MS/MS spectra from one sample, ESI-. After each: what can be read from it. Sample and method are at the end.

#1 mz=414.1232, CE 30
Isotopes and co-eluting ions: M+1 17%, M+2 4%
VERY STRONG (above 70% of base peak): [414.1224 [precursor]]
STRONG (30-70%): [334.1662 [C18H24NO5- (loss of SO3)], 74.0248 [C2H4NO2-]]
MEDIUM (10-30%): [79.9573]
WEAK (below 10%): [163.0764 [C10H11O2-], 80.9648 [HO3S-], 335.1696, 96.9599 [HO4S-], 243.0327 [C10H11O5S-], 301.0705]
Interpretation: Tentative composition C18H24NO8S-. Estimated probability 0.75. It comes off at 479 s.

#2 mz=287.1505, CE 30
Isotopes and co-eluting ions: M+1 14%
VERY STRONG (above 70% of base peak): [287.1500 [precursor]]
STRONG (30-70%): [59.0139 [C2H3O2-], 227.1290 [C12H19O4- (loss of C2H4O2)], 96.9600]
MEDIUM (10-30%): [269.1395 [C14H21O5- (loss of H2O)]]
WEAK (below 10%): [209.1180 [C12H17O3- (loss of C2H6O3)], 225.1505, 201.1132 [C10H17O4- (loss of C4H6O2)], 243.1585, 228.1302, 244.9579, 79.9574, 64.9952, 52.0424]
Interpretation: Composition C14H23O6-; not identified further. Estimated probability 1.00. It comes off at 480 s.

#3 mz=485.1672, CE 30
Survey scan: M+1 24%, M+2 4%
VERY STRONG (above 70% of base peak): [485.1666 [precursor], 113.0244 [C5H5O3-]]
STRONG (30-70%): [85.0295 [C4H5O2-], 175.0248 [C6H7O6-]]
MEDIUM (10-30%): [309.1340 [C16H21O6-], 250.1208 [C14H18O4-•], 235.0975 [C13H15O4-], 59.0139 [C2H3O2-], 71.0137 [C3H3O2-], 233.1181 [C14H17O3-], 218.0951 [C13H14O3-•], 99.0088 [C4H3O3-], 95.0137 [C5H3O2-]]
WEAK (below 10%): [67.9406, 75.0086 [C2H3O3-], 265.1449 [C15H21O4-], 167.0349 [C8H7O4-], 117.0189 [C4H5O4-], 182.0581, 87.0085 [C3H3O3-], 103.0036 [C3H3O4-], 53.9096, 165.0553 [C9H9O3-], 67.9367, 89.0245 [C3H5O3-], 129.0187 [C5H5O4-], 57.0344 [C3H5O-], 115.0033 [C4H3O4-], 53.9073, 312.1422, 172.9936, 181.0514, 162.9099, 447.7539]
Interpretation: Composition C22H29O12-; not identified further. Estimated probability 1.00. It comes off at 482 s.

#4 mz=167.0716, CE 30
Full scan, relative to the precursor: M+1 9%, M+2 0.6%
VERY STRONG (above 70% of base peak): [123.0815 [C8H11O- (loss of CO2)]]
STRONG (30-70%): [167.0712 [precursor]]
WEAK (below 10%): [107.0503 [C7H7O- (loss of C2H4O2)], 139.0764 [C8H11O2- (loss of CO)]]
Interpretation: C9H11O3-; most likely C9H12O3 as [M-H]-. No structure assigned. Estimated probability 0.99. It comes off at 483 s.

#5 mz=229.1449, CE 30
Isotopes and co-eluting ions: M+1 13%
VERY STRONG (above 70% of base peak): [229.1445 [precursor]]
WEAK (below 10%): [211.1342 [C12H19O3- (loss of H2O)], 209.1176, 125.0973 [C8H13O-], 127.1125 [C8H15O-], 171.1023 [C9H15O3- (loss of C3H6O)], 167.1436 [C11H19O- (loss of CH2O3)], 107.1222, 91.0194]
Interpretation: C12H21O4-; most likely C12H22O4 as [M-H]-. No structure assigned. Estimated probability 0.98. It comes off at 483 s.

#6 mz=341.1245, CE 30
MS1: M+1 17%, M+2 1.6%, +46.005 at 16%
VERY STRONG (above 70% of base peak): [121.0294 [C7H5O2-]]
STRONG (30-70%): [341.1242 [precursor]]
WEAK (below 10%): [59.0138]
Interpretation: C16H21O8-; most likely C16H22O8 as [M-H]-. No structure assigned. Estimated probability 0.99. It comes off at 484 s.
Structure candidates for C16H22O8 [M-H]-, most likely first: O=C(O)c1ccc(C(=O)OCCOCCOCCOCCO)cc1 (in silico), p=15%; bis[2-(2-hydroxyethoxy)ethyl] benzene-1,4-dicarboxylate, O=C(OCCOCCO)c1ccc(C(=O)OCCOCCO)cc1, p=5%; O=C(O)c1cccc(C(=O)OCCOCCOCCOCCO)c1 (in silico), p=3%; something else, p=77%

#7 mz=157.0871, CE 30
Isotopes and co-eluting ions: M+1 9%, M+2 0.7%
VERY STRONG (above 70% of base peak): [157.0869 [precursor]]
STRONG (30-70%): [111.0813 [C7H11O- (loss of CH2O2)]]
WEAK (below 10%): [89.0242 [C3H5O3- (loss of C5H8)], 57.9756, 150.0981, 99.9362, 50.0687]
Interpretation: Composition C8H13O3-; not identified further. Estimated probability 0.99. It comes off at 485 s.

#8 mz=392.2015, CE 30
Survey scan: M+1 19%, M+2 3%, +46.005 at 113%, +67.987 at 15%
VERY STRONG (above 70% of base peak): [124.0765 [C7H10NO-], 257.1660 [C16H21N2O-]]
MEDIUM (10-30%): [97.0164 [C4H3NO2-•]]
WEAK (below 10%): [134.0973 [C9H12N-], 61.9070, 135.9370, 178.9125, 315.9709]
Interpretation: C20H30N3O3S- fits the precursor and fragments; [M-H]- of C20H31N3O3S. Structure not assigned. It comes off at 487 s.

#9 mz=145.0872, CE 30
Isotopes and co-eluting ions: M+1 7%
VERY STRONG (above 70% of base peak): [145.0869 [precursor], 99.0814 [C6H11O- (loss of CH2O2)]]
MEDIUM (10-30%): [117.0647, 69.9822, 73.0794, 103.8736]
Interpretation: Composition C7H13O3-; not identified further. Estimated probability 0.99. It comes off at 488 s.

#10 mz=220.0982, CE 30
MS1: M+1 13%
VERY STRONG (above 70% of base peak): [164.0717 [C9H10NO2- (loss of C3H4O)], 220.0977 [precursor]]
STRONG (30-70%): [147.0454 [C9H7O2- (loss of C3H7NO)]]
MEDIUM (10-30%): [68.0279, 84.0455 [C4H6NO-], 72.0454 [C3H6NO-], 91.0554 [C7H7-]]
WEAK (below 10%): [68.0240, 165.0756, 178.0880 [C10H12NO2- (loss of C2H2O)], 78.9678, 150.9424]
Interpretation: 3-phenyl-2-(propanoylamino)propanoic acid, CCC(=O)NC(Cc1ccccc1)C(=O)O; C12H15NO3, [M-H]-. No standard was run. Likely class: Carboxylic acids and derivatives. Estimated probability 0.91. It comes off at 488 s.
Structure candidates for C12H15NO3 [M-H]-, most likely first: 3-phenyl-2-(propanoylamino)propanoic acid, CCC(=O)NC(Cc1ccccc1)C(=O)O, p=91%; something else, p=9%

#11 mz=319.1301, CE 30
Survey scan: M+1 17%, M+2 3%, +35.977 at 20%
VERY STRONG (above 70% of base peak): [257.1292 [C15H17N2O2- (loss of CH2O3)]]
STRONG (30-70%): [136.0764 [C8H10NO-]]
MEDIUM (10-30%): [138.0560 [C7H8NO2-], 275.1401 [C15H19N2O3- (loss of CO2)]]
WEAK (below 10%): [319.1298 [precursor], 258.1324, 161.0717 [C9H9N2O-], 313.0576, 150.0558 [C8H8NO2-], 314.8507, 89.9718, 110.9972, 82.9984]
Interpretation: C16H19N2O5-; most likely C16H20N2O5 as [M-H]-. No structure assigned. Estimated probability 0.70. It comes off at 490 s.

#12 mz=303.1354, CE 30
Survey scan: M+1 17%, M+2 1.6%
VERY STRONG (above 70% of base peak): [259.1451 [C15H19N2O2- (loss of CO2)]]
STRONG (30-70%): [303.1348 [precursor], 136.0767 [C8H10NO-]]
MEDIUM (10-30%): [216.1399 [C14H18NO- (loss of C2HNO3)], 243.1135 [C14H15N2O2- (loss of C2H4O2)], 231.1135 [C13H15N2O2- (loss of C3H4O2)]]
WEAK (below 10%): [59.0138 [C2H3O2-], 122.0609 [C7H8NO-], 124.0768 [C7H10NO-], 134.0610 [C8H8NO-], 276.0305, 230.1060, 244.1205, 135.0696, 231.0931]
Interpretation: Composition C16H19N2O4-; not identified further. Estimated probability 0.99. It comes off at 495 s.

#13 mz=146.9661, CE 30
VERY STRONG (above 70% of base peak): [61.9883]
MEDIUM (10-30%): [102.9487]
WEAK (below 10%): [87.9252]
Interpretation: Unassigned. It comes off at 495 s.

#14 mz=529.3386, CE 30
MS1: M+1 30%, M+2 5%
VERY STRONG (above 70% of base peak): [483.3329 [C27H47O7- (loss of CH2O2)]]
MEDIUM (10-30%): [67.8908, 484.3359]
WEAK (below 10%): [67.8948, 529.3417 [precursor], 465.3203 [C27H45O6- (loss of CH2O2 + H2O)], 379.2485 [C22H35O5-], 371.2599, 193.9800, 80.8959]
Interpretation: Composition C28H49O9-; not identified further. Estimated probability 1.00. It comes off at 496 s.

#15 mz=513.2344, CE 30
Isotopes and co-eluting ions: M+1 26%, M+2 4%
VERY STRONG (above 70% of base peak): [513.2340 [precursor]]
STRONG (30-70%): [337.2023 [C19H29O5-]]
MEDIUM (10-30%): [113.0244 [C5H5O3-], 179.1076 [C11H15O2-], 157.0870 [C8H13O3-], 85.0295 [C4H5O2-], 336.1935 [C19H28O5-•], 150.0691 [C9H10O2-•]]
WEAK (below 10%): [175.0244 [C6H7O6-], 71.0137 [C3H3O2-], 95.0135 [C5H3O2-], 59.0137 [C2H3O2-], 99.0088 [C4H3O3-], 75.0085 [C2H3O3-], 57.0284, 87.0086 [C3H3O3-], 164.0840, 57.0260, 129.0194 [C5H5O4-], 402.6825, 244.0098, 367.2945]
Interpretation: Composition C25H37O11-; not identified further. Estimated probability 0.98. It comes off at 496 s.

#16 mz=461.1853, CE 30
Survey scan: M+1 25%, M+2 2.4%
VERY STRONG (above 70% of base peak): [461.1847 [precursor]]
MEDIUM (10-30%): [399.1841 [C20H31O6S- (loss of CH2O3)], 96.9599 [HO4S-]]
WEAK (below 10%): [385.1678 [C19H29O6S- (loss of C2H4O3)], 363.2176 [C21H31O5- (loss of H2O4S)], 443.1721, 400.1884, 369.1755, 110.0275]
Interpretation: C21H33O9S-; most likely C21H34O9S as [M-H]-. No structure assigned. Estimated probability 0.94. It comes off at 498 s.

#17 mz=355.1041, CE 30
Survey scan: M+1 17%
VERY STRONG (above 70% of base peak): [121.0294 [C7H5O2-], 209.0456 [C10H9O5-]]
MEDIUM (10-30%): [355.1035 [precursor]]
WEAK (below 10%): [165.0199 [C8H5O4-], 311.0789]
Interpretation: C16H19O9-; most likely C16H20O9 as [M-H]-. No structure assigned. Estimated probability 0.94. It comes off at 500 s.
Structure candidates for C16H20O9 [M-H]-, most likely first: O=C(O)COCCOCCOC(=O)c1ccc(C(=O)OCCO)cc1 (in silico), p=14%; something else, p=86%

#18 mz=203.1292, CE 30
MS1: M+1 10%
VERY STRONG (above 70% of base peak): [185.1183 [C10H17O3- (loss of H2O)]]
STRONG (30-70%): [203.1289 [precursor]]
MEDIUM (10-30%): [157.1234 [C9H17O2- (loss of CH2O2)], 59.0139 [C2H3O2-], 113.0971 [C7H13O- (loss of C3H6O3)], 99.0815 [C6H11O-], 87.0451 [C4H7O2-]]
WEAK (below 10%): [71.0138 [C3H3O2-], 57.0345 [C3H5O-], 129.0923 [C7H13O2- (loss of C3H6O2)], 127.1132 [C8H15O- (loss of C2H4O3)], 61.9884, 91.0554 [C7H7-]]
Interpretation: Composition C10H19O4-; not identified further. Estimated probability 1.00. It comes off at 501 s.

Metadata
Acquired on: Thermo Scientific Q Exactive Plus
Repository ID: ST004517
